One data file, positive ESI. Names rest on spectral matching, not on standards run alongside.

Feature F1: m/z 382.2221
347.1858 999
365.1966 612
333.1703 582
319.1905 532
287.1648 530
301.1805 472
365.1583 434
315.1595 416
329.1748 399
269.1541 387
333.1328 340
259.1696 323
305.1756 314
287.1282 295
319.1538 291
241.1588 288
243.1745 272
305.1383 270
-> Ion C20H32NO6+, likely [M+NH4]+ of C20H28O6; structure open. (p = 0.98). Retention time: 8.6 min.
Fragment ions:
  365.1966: C20H29O6+ (NH3 lost)
  347.1858: C20H27O5+ (H2O + NH3 lost)
  333.1703: C19H25O5+ (CH7NO lost)
  329.1748: C20H25O4+ (2 H2O + NH3 lost)
  319.1905: C19H27O4+ (CH5NO2 lost)
  315.1595: C19H23O4+ (CH9NO2 lost)
  305.1756: C18H25O4+ (C2H7NO2 lost)
  305.1383: C17H21O5+ (C3H11NO lost)
  301.1805: C19H25O3+ (CH7NO3 lost)
  287.1648: C18H23O3+ (C2H9NO3 lost)
  287.1282: C17H19O4+ (C3H13NO2 lost)
  269.1541: C18H21O2+ (C2H11NO4 lost)
  259.1696: C17H23O2+ (C3H9NO4 lost)
  243.1745: C17H23O+ (C3H9NO5 lost)
  241.1588: C17H21O+ (C3H11NO5 lost)

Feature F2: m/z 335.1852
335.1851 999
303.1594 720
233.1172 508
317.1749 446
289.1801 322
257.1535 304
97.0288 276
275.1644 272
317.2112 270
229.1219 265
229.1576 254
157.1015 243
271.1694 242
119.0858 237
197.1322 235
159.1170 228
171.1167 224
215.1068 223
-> The ion is C19H27O5+. (p = 1.00). Retention time: 8.7 min.
Fragment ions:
  335.1851: C19H27O5+ precursor
  317.1749: C19H25O4+ (H2O lost)
  303.1594: C18H23O4+ (CH4O lost)
  289.1801: C18H25O3+ (CH2O2 lost)
  275.1644: C17H23O3+ (C2H4O2 lost)
  271.1694: C18H23O2+ (CH2O2 + H2O lost)
  257.1535: C17H21O2+ (C2H6O3 lost)
  233.1172: C14H17O3+ (C5H10O2 lost)
  215.1068: C14H15O2+ (C5H12O3 lost)
  197.1322: C15H17+ (C4H10O5 lost)
  171.1167: C13H15+ (C6H12O5 lost)
  159.1170: C12H15+ (C7H12O5 lost)
  119.0858: C9H11+
  97.0288: C5H5O2+

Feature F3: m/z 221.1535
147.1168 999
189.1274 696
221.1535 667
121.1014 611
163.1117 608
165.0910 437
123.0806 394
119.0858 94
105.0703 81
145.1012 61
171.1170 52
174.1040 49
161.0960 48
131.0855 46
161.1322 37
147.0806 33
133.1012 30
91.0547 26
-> The ion is C14H21O2+. (p = 1.00). Retention time: 8.9 min.
Fragment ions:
  221.1535: C14H21O2+ precursor
  189.1274: C13H17O+ (CH4O lost)
  171.1170: C13H15+ (CH6O2 lost)
  165.0910: C10H13O2+ (C4H8 lost)
  163.1117: C11H15O+ (C3H6O lost)
  161.0960: C11H13O+ (C3H8O lost)
  147.1168: C11H15+ (C3H6O2 lost)
  131.0855: C10H11+ (C4H10O2 lost)
  123.0806: C8H11O+ (C6H10O lost)
  121.1014: C9H13+ (C5H8O2 lost)
  119.0858: C9H11+ (C5H10O2 lost)
  105.0703: C8H9+ (C6H12O2 lost)

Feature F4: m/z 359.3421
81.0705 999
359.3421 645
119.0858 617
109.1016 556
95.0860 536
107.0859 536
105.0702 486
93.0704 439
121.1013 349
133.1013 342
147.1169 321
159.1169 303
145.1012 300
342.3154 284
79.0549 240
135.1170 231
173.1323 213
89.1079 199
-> Ion C24H43N2+, likely [M+H]+ of C24H42N2; structure open. (p = 0.78). Retention time: 8.8 min.
Fragment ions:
  359.3421: C24H43N2+ precursor
  173.1323: C13H17+ (C11H26N2 lost)
  159.1169: C12H15+
  147.1169: C11H15+
  135.1170: C10H15+
  133.1013: C10H13+
  121.1013: C9H13+
  119.0858: C9H11+
  109.1016: C8H13+
  107.0859: C8H11+
  105.0702: C8H9+
  95.0860: C7H11+
  93.0704: C7H9+
  89.1079: C4H13N2+
  81.0705: C6H9+
  79.0549: C6H7+

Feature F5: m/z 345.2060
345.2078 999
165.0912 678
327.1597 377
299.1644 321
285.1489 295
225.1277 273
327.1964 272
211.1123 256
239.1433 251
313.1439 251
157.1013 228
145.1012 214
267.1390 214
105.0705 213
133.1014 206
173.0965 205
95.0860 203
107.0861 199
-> The ion is C21H29O4+. (p = 1.00). Retention time: 8.9 min.
Fragment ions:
  345.2078: C21H29O4+ precursor
  327.1964: C21H27O3+ (H2O lost)
  299.1644: C19H23O3+ (C2H6O lost)
  285.1489: C18H21O3+ (C3H8O lost)
  267.1390: C18H19O2+ (C3H10O2 lost)
  239.1433: C17H19O+ (C4H10O3 lost)
  225.1277: C16H17O+ (C5H12O3 lost)
  211.1123: C15H15O+ (C6H14O3 lost)
  165.0912: C10H13O2+ (C11H16O2 lost)
  133.1014: C10H13+
  107.0861: C8H11+
  105.0705: C8H9+
  95.0860: C7H11+

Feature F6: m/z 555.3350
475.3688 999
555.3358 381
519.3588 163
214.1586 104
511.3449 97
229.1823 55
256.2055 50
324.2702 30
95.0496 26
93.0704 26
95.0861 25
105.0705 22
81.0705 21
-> Not annotated. Retention time: 9.0 min.

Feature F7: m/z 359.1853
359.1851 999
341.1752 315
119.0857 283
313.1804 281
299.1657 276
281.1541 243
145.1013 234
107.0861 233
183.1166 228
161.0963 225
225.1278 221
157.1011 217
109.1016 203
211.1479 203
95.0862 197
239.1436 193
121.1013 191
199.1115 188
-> The ion is C21H27O5+. (p = 1.00). Retention time: 8.6 min.
Fragment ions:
  359.1851: C21H27O5+ precursor
  341.1752: C21H25O4+ (H2O lost)
  313.1804: C20H25O3+ (CH2O2 lost)
  299.1657: C19H23O3+ (C2H4O2 lost)
  281.1541: C19H21O2+ (C2H6O3 lost)
  239.1436: C17H19O+ (C4H8O4 lost)
  225.1278: C16H17O+ (C5H10O4 lost)
  211.1479: C16H19+ (C5H8O5 lost)
  199.1115: C14H15O+ (C7H12O4 lost)
  183.1166: C14H15+ (C7H12O5 lost)
  161.0963: C11H13O+ (C10H14O4 lost)
  121.1013: C9H13+
  119.0857: C9H11+
  109.1016: C8H13+
  107.0861: C8H11+
  95.0862: C7H11+

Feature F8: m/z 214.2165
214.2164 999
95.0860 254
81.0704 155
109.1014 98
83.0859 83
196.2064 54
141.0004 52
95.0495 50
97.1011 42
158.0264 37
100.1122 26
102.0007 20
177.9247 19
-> Ion C13H28NO+, likely [M+H]+ of C13H27NO; structure open. (p = 0.95). Retention time: 8.8 min.
Ranked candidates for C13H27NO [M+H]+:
  2-aminotridec-4-en-1-ol, CCCCCCCCC=CCC(N)CO (23%)
  13-aminotridecan-2-one, CC(=O)CCCCCCCCCCCN (13%)
  11-(oxiran-2-yl)undecan-1-amine, NCCCCCCCCCCCC1CO1 (8%)
  other (56%)
Fragment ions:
  214.2164: C13H28NO+ precursor
  196.2064: C13H26N+ (H2O lost)
  109.1014: C8H13+ (C5H15NO lost)
  100.1122: C6H14N+ (C7H14O lost)
  97.1011: C7H13+ (C6H15NO lost)
  95.0860: C7H11+ (C6H17NO lost)
  83.0859: C6H11+ (C7H17NO lost)
  81.0704: C6H9+ (C7H19NO lost)

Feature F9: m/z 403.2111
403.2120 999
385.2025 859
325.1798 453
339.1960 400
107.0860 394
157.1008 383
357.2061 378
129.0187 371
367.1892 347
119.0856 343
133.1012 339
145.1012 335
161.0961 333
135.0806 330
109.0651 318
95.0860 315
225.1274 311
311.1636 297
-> The ion is C23H31O6+. (p = 0.99). Retention time: 8.8 min.
Fragment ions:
  403.2120: C23H31O6+ precursor
  385.2025: C23H29O5+ (H2O lost)
  357.2061: C22H29O4+ (CH2O2 lost)
  339.1960: C22H27O3+ (CH2O2 + H2O lost)
  325.1798: C21H25O3+ (C2H6O3 lost)
  225.1274: C16H17O+ (C7H14O5 lost)
  161.0961: C11H13O+
  135.0806: C9H11O+
  133.1012: C10H13+
  129.0187: C5H5O4+
  119.0856: C9H11+
  109.0651: C7H9O+
  107.0860: C8H11+
  95.0860: C7H11+

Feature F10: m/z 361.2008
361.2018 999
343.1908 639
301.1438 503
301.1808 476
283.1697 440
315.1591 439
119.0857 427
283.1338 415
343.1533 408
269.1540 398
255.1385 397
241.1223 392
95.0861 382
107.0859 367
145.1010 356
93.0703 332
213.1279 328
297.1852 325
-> The ion is C21H29O5+. (p = 1.00). Retention time: 8.8 min.
Fragment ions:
  361.2018: C21H29O5+ precursor
  343.1908: C21H27O4+ (H2O lost)
  315.1591: C19H23O4+ (C2H6O lost)
  301.1808: C19H25O3+ (C2H4O2 lost)
  301.1438: C18H21O4+ (C3H8O lost)
  297.1852: C20H25O2+ (CH2O2 + H2O lost)
  283.1697: C19H23O2+ (C2H6O3 lost)
  283.1338: C18H19O3+ (C3H10O2 lost)
  269.1540: C18H21O2+ (C3H8O3 lost)
  255.1385: C17H19O2+ (C4H10O3 lost)
  241.1223: C16H17O2+ (C5H12O3 lost)
  213.1279: C15H17O+ (C6H12O4 lost)
  119.0857: C9H11+
  107.0859: C8H11+
  95.0861: C7H11+
  93.0703: C7H9+

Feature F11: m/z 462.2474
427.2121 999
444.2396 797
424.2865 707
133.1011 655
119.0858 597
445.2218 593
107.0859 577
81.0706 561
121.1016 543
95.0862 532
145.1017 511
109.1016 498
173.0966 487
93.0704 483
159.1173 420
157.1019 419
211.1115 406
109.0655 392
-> The ion is C25H36NO7+. (p = 0.95). Retention time: 8.9 min.
Fragment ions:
  444.2396: C25H34NO6+ (H2O lost)
  427.2121: C25H31O6+ (H2O + NH3 lost)
  211.1115: C15H15O+
  159.1173: C12H15+
  133.1011: C10H13+
  121.1016: C9H13+
  119.0858: C9H11+
  109.1016: C8H13+
  109.0655: C7H9O+
  107.0859: C8H11+
  95.0862: C7H11+
  93.0704: C7H9+
  81.0706: C6H9+

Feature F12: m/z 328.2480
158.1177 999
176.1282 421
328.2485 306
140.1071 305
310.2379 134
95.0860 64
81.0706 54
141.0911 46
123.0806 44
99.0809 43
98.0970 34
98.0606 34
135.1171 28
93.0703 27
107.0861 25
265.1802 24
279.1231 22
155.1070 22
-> C18H33NO4, [M+H]+: CC(C)CC1NC(=O)CCCCCCCC(C)OC(=O)CC1O or an isomer (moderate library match). Retention time: 8.9 min.
Fragment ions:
  328.2485: C18H34NO4+ precursor
  310.2379: C18H32NO3+ (H2O lost)
  176.1282: C8H18NO3+ (C10H16O lost)
  158.1177: C8H16NO2+ (C10H18O2 lost)
  140.1071: C8H14NO+ (C10H20O3 lost)
  135.1171: C10H15+ (C8H19NO4 lost)
  123.0806: C8H11O+
  107.0861: C8H11+

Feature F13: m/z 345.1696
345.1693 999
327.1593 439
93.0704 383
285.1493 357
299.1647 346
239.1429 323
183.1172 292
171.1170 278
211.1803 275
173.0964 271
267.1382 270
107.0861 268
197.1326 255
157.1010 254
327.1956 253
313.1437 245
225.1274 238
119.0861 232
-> The ion is C20H25O5+. (p = 0.99). Retention time: 8.8 min.
Fragment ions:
  345.1693: C20H25O5+ precursor
  327.1593: C20H23O4+ (H2O lost)
  313.1437: C19H21O4+ (CH4O lost)
  299.1647: C19H23O3+ (CH2O2 lost)
  285.1493: C18H21O3+ (C2H4O2 lost)
  267.1382: C18H19O2+ (C2H6O3 lost)
  239.1429: C17H19O+ (C3H6O4 lost)
  225.1274: C16H17O+ (C4H8O4 lost)
  197.1326: C15H17+ (C5H8O5 lost)
  183.1172: C14H15+ (C6H10O5 lost)
  171.1170: C13H15+ (C7H10O5 lost)
  119.0861: C9H11+
  107.0861: C8H11+
  93.0704: C7H9+

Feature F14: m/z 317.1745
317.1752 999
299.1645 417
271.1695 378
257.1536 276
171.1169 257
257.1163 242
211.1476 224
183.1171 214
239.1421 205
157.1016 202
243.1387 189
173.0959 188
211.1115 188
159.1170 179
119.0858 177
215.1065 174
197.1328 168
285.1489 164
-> The ion is C19H25O4+. (p = 1.00). Retention time: 8.6 min.
Fragment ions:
  317.1752: C19H25O4+ precursor
  299.1645: C19H23O3+ (H2O lost)
  285.1489: C18H21O3+ (CH4O lost)
  271.1695: C18H23O2+ (CH2O2 lost)
  257.1536: C17H21O2+ (C2H4O2 lost)
  243.1387: C16H19O2+ (C3H6O2 lost)
  215.1065: C14H15O2+ (C5H10O2 lost)
  211.1115: C15H15O+ (C4H10O3 lost)
  197.1328: C15H17+ (C4H8O4 lost)
  183.1171: C14H15+ (C5H10O4 lost)
  171.1169: C13H15+ (C6H10O4 lost)
  159.1170: C12H15+ (C7H10O4 lost)
  119.0858: C9H11+ (C10H14O4 lost)

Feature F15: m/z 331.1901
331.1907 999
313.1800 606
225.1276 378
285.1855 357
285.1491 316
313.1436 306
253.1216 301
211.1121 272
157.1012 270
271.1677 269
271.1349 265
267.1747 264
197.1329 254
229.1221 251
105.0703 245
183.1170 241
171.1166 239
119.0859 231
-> The ion is C20H27O4+. (p = 1.00). Retention time: 8.6 min.
Fragment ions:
  331.1907: C20H27O4+ precursor
  313.1800: C20H25O3+ (H2O lost)
  285.1855: C19H25O2+ (CH2O2 lost)
  285.1491: C18H21O3+ (C2H6O lost)
  267.1747: C19H23O+ (CH2O2 + H2O lost)
  229.1221: C15H17O2+ (C5H10O2 lost)
  225.1276: C16H17O+ (C4H10O3 lost)
  211.1121: C15H15O+ (C5H12O3 lost)
  197.1329: C15H17+ (C5H10O4 lost)
  183.1170: C14H15+ (C6H12O4 lost)
  171.1166: C13H15+ (C7H12O4 lost)
  119.0859: C9H11+
  105.0703: C8H9+

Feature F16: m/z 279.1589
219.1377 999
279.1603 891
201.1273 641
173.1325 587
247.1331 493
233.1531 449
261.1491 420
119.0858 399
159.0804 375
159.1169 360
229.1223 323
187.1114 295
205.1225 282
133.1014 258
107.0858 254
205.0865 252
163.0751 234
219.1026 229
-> The ion is C16H23O4+. (p = 1.00). Retention time: 8.8 min.
Fragment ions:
  279.1603: C16H23O4+ precursor
  261.1491: C16H21O3+ (H2O lost)
  247.1331: C15H19O3+ (CH4O lost)
  229.1223: C15H17O2+ (CH6O2 lost)
  219.1377: C14H19O2+ (C2H4O2 lost)
  219.1026: C13H15O3+ (C3H8O lost)
  205.1225: C13H17O2+ (C3H6O2 lost)
  205.0865: C12H13O3+ (C4H10O lost)
  201.1273: C14H17O+ (C2H6O3 lost)
  187.1114: C13H15O+ (C3H8O3 lost)
  173.1325: C13H17+ (C3H6O4 lost)
  163.0751: C10H11O2+ (C6H12O2 lost)
  159.1169: C12H15+ (C4H8O4 lost)
  159.0804: C11H11O+ (C5H12O3 lost)
  133.1014: C10H13+ (C6H10O4 lost)
  119.0858: C9H11+ (C7H12O4 lost)
  107.0858: C8H11+ (C8H12O4 lost)

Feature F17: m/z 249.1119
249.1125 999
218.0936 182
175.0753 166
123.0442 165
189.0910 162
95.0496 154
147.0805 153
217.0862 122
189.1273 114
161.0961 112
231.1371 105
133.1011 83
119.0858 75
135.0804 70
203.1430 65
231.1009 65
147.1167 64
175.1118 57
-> The ion is C14H17O4+. (p = 0.99). Retention time: 8.9 min.
Fragment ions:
  249.1125: C14H17O4+ precursor
  218.0936: C13H14O3+•
  217.0862: C13H13O3+ (CH4O lost)
  189.0910: C12H13O2+ (C2H4O2 lost)
  175.1118: C12H15O+ (C2H2O3 lost)
  175.0753: C11H11O2+ (C3H6O2 lost)
  161.0961: C11H13O+ (C3H4O3 lost)
  147.1167: C11H15+ (C3H2O4 lost)
  147.0805: C10H11O+ (C4H6O3 lost)
  135.0804: C9H11O+ (C5H6O3 lost)
  133.1011: C10H13+ (C4H4O4 lost)
  123.0442: C7H7O2+ (C7H10O2 lost)
  119.0858: C9H11+ (C5H6O4 lost)
  95.0496: C6H7O+ (C8H10O3 lost)

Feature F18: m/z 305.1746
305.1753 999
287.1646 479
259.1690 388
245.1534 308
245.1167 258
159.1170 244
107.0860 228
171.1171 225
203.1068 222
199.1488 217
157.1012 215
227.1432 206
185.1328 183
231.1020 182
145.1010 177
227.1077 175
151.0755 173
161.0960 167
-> The ion is C18H25O4+. (p = 1.00). Retention time: 8.9 min.
Fragment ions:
  305.1753: C18H25O4+ precursor
  287.1646: C18H23O3+ (H2O lost)
  245.1534: C16H21O2+ (C2H4O2 lost)
  231.1020: C14H15O3+ (C4H10O lost)
  227.1432: C16H19O+ (C2H6O3 lost)
  227.1077: C15H15O2+ (C3H10O2 lost)
  203.1068: C13H15O2+ (C5H10O2 lost)
  199.1488: C15H19+ (C3H6O4 lost)
  185.1328: C14H17+ (C4H8O4 lost)
  171.1171: C13H15+ (C5H10O4 lost)
  161.0960: C11H13O+ (C7H12O3 lost)
  159.1170: C12H15+ (C6H10O4 lost)
  151.0755: C9H11O2+ (C9H14O2 lost)
  107.0860: C8H11+ (C10H14O4 lost)

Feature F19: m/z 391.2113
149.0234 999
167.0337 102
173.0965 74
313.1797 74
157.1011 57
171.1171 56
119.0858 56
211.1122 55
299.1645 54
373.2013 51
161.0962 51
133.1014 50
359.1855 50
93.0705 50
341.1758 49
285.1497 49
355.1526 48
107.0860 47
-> The ion is C22H31O6+. (p = 1.00). Retention time: 8.9 min.
Fragment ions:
  373.2013: C22H29O5+ (H2O lost)
  359.1855: C21H27O5+ (CH4O lost)
  341.1758: C21H25O4+ (CH6O2 lost)
  299.1645: C19H23O3+ (C3H8O3 lost)
  285.1497: C18H21O3+ (C4H10O3 lost)
  211.1122: C15H15O+ (C7H16O5 lost)
  171.1171: C13H15+
  167.0337: C8H7O4+
  161.0962: C11H13O+
  149.0234: C8H5O3+
  133.1014: C10H13+
  119.0858: C9H11+
  107.0860: C8H11+
  93.0705: C7H9+

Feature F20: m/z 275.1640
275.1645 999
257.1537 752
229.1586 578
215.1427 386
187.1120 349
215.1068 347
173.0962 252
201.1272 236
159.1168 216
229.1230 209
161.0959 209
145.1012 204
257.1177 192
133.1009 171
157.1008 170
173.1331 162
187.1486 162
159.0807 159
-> The ion is C17H23O3+. (p = 1.00). Retention time: 8.9 min.
Fragment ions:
  275.1645: C17H23O3+ precursor
  257.1537: C17H21O2+ (H2O lost)
  229.1586: C16H21O+ (CH2O2 lost)
  229.1230: C15H17O2+ (C2H6O lost)
  215.1068: C14H15O2+ (C3H8O lost)
  201.1272: C14H17O+ (C3H6O2 lost)
  187.1486: C14H19+ (C3H4O3 lost)
  187.1120: C13H15O+ (C4H8O2 lost)
  173.1331: C13H17+ (C4H6O3 lost)
  161.0959: C11H13O+ (C6H10O2 lost)
  159.1168: C12H15+ (C5H8O3 lost)
  159.0807: C11H11O+ (C6H12O2 lost)
  133.1009: C10H13+ (C7H10O3 lost)

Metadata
Source given for the study: environmental samples
Acquired on: Q Exactive
Preparation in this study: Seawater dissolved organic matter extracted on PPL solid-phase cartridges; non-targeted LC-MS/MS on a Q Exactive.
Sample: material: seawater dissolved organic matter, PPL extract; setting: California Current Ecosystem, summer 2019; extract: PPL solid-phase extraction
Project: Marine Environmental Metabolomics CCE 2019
